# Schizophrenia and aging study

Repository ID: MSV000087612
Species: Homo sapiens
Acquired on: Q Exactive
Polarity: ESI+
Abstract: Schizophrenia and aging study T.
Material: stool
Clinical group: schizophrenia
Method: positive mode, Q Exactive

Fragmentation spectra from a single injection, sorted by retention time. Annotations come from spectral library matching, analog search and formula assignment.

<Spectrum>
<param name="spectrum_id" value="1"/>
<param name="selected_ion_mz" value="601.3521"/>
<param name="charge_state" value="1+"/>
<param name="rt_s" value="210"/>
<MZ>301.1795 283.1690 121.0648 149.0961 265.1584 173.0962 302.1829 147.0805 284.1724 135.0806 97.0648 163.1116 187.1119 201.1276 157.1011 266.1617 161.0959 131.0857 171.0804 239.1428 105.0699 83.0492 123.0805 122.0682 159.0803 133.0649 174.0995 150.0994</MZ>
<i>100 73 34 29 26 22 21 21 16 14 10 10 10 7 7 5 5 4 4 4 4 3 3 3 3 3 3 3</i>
<assignment>"C19H25O3+" "C19H23O2+" "C8H9O+" "C10H13O+" "C19H21O+" "C12H13O+" "" "C10H11O+" "" "C9H11O+" "C6H9O+" "C11H15O+" "C13H15O+" "C14H17O+" "C12H13+" "" "C11H13O+" "" "" "" "" "" "" "" "" "" "" ""</assignment>
</Spectrum>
Ion formula C38H49O6+; adduct and structure open. Class: Steroids and steroid derivatives.

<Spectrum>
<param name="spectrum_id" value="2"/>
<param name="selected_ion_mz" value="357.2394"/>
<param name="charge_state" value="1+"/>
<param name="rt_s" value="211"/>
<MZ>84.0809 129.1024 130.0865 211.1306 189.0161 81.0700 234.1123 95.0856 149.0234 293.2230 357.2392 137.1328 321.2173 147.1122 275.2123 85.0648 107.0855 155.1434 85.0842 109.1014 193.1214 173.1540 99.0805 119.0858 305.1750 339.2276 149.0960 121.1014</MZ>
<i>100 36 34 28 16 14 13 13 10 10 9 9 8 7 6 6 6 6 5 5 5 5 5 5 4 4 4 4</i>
<assignment>"C5H10N+" "C6H13N2O+" "C6H12NO2+" "" "" "C6H9+" "" "C7H11+" "" "" "C18H33N2O5+ (precursor)" "" "C18H29N2O3+ (loss of 2 H2O)" "C6H15N2O2+" "" "C5H9O+" "C8H11+" "" "" "C8H13+" "C12H17O2+" "" "" "C9H11+" "" "C18H31N2O4+ (loss of H2O)" "" "C9H13+"</assignment>
</Spectrum>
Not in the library, but it fragments like FA 12:2 amide of lysine offset by +31.9898 = +O2. (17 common, 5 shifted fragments) Likely C18H32N2O5, observed as [M+H]+. The scaffold is a hypothesis.

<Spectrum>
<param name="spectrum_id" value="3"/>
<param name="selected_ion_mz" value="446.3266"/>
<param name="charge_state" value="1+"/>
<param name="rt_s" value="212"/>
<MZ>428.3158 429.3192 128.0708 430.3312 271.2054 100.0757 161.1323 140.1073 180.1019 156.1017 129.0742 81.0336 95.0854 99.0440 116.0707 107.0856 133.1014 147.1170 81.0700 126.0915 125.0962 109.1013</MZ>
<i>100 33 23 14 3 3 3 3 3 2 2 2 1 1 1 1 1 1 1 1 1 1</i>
<assignment>"C27H42NO3+ (loss of H2O)" "" "C6H10NO2+" "" "" "" "" "" "" "" "" "" "" "" "" "" "" "" "" "" "" ""</assignment>
</Spectrum>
Ion formula C27H44NO4+; adduct and structure open. Class: Steroids and steroid derivatives.

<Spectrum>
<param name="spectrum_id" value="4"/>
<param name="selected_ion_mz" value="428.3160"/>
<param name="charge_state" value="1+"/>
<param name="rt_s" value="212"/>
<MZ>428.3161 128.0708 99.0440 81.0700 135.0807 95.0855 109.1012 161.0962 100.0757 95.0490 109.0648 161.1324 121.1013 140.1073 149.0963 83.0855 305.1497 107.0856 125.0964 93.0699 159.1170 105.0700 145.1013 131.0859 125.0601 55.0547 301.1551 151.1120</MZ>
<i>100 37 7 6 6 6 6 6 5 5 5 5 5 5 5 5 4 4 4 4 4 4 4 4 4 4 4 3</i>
<assignment>"C27H42NO3+ (precursor)" "C6H10NO2+" "C5H7O2+" "C6H9+" "C9H11O+" "C7H11+" "C8H13+" "C11H13O+" "C5H10NO+" "C6H7O+" "C7H9O+" "C12H17+" "C9H13+" "C8H14NO+" "C10H13O+" "C6H11+" "" "C8H11+" "C8H13O+" "C7H9+" "C12H15+" "C8H9+" "C11H13+" "C10H11+" "C7H9O2+" "C4H7+" "" "C10H15O+"</assignment>
</Spectrum>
Tentative composition C27H42NO3+.

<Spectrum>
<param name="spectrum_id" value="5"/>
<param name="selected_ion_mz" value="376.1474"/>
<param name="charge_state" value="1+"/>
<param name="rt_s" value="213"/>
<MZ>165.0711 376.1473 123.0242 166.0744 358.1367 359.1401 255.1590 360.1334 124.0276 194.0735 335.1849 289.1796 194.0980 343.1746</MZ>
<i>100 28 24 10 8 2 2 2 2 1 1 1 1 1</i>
<assignment>"C10H10FO+" "C21H24ClFNO2+ (precursor)" "C7H4FO+" "" "C21H22ClFNO+ (loss of H2O)" "" "" "" "" "" "" "" "C11H13FNO+" ""</assignment>
</Spectrum>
Putatively Haloperidol (C21H23ClFNO2, [M+H]+): O=C(CCCN1CCC(O)(c2ccc(Cl)cc2)CC1)c1ccc(F)cc1. (Organic oxygen compounds > Organooxygen compounds)

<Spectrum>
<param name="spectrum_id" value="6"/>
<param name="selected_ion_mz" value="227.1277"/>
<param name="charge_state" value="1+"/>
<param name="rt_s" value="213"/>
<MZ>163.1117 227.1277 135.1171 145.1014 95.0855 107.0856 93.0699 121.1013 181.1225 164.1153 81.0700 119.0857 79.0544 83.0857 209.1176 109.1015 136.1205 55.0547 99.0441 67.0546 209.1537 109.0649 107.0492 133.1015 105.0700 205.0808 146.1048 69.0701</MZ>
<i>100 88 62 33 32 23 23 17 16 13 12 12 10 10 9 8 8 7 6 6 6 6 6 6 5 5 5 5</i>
<assignment>"C11H15O+ (loss of CH2O2 + H2O)" "C12H19O4+ (precursor)" "C10H15+ (loss of C2H4O4)" "C11H13+ (loss of CH6O4)" "C7H11+" "C8H11+" "C7H9+" "C9H13+" "C11H17O2+ (loss of CH2O2)" "" "C6H9+" "C9H11+" "C6H7+" "C6H11+" "C12H17O3+ (loss of H2O)" "C8H13+" "" "C4H7+" "" "C5H7+" "" "" "C7H7O+" "C10H13+ (loss of C2H6O4)" "C8H9+" "" "" "C5H9+"</assignment>
</Spectrum>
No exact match. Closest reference: Dodecanedioic acid, O=C(O)CCCCCCCCCCC(=O)O ([M+H]+ 231.1591), shifted by -4.0313 (-H4). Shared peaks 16, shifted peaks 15. Ion C12H19O4+, neutral C12H18O4. Treat the relationship as a lead only.

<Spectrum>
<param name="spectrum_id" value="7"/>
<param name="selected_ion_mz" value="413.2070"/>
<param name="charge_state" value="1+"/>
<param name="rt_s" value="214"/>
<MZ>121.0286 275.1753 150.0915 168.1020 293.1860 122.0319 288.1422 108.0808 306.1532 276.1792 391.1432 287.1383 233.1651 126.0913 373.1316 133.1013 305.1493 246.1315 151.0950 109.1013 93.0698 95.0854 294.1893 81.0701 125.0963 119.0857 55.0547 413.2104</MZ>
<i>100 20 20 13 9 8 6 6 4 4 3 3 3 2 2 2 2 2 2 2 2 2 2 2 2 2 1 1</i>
<assignment>"C7H5O2+" "C16H23N2O2+" "C9H12NO+" "C9H14NO2+" "C16H25N2O3+" "" "" "C7H10N+" "" "" "" "" "" "" "" "" "" "" "" "" "" "" "" "" "" "" "" "C23H29N2O5+ (precursor)"</assignment>
</Spectrum>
Ion formula C23H29N2O5+; adduct and structure open.

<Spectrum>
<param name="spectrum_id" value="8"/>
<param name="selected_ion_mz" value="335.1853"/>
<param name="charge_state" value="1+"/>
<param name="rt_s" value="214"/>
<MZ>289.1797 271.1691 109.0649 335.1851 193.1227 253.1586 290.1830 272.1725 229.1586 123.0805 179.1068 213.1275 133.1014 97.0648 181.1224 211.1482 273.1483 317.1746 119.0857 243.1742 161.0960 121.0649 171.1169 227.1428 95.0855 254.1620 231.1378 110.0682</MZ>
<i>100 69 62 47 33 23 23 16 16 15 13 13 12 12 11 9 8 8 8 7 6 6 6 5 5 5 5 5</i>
<assignment>"C18H25O3+ (loss of CH2O2)" "C18H23O2+ (loss of CH2O2 + H2O)" "C7H9O+" "C19H27O5+ (precursor)" "C12H17O2+" "C18H21O+ (loss of CH6O4)" "" "" "C16H21O+" "C8H11O+" "C11H15O2+" "C15H17O+" "C10H13+" "C6H9O+" "C11H17O2+" "C16H19+" "C17H21O3+ (loss of C2H6O2)" "C19H25O4+ (loss of H2O)" "C9H11+" "C17H23O+ (loss of C2H4O4)" "C11H13O+" "C8H9O+" "C13H15+" "C16H19O+" "C7H11+" "" "C15H19O2+" ""</assignment>
</Spectrum>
Ion formula C19H27O5+; adduct and structure open.
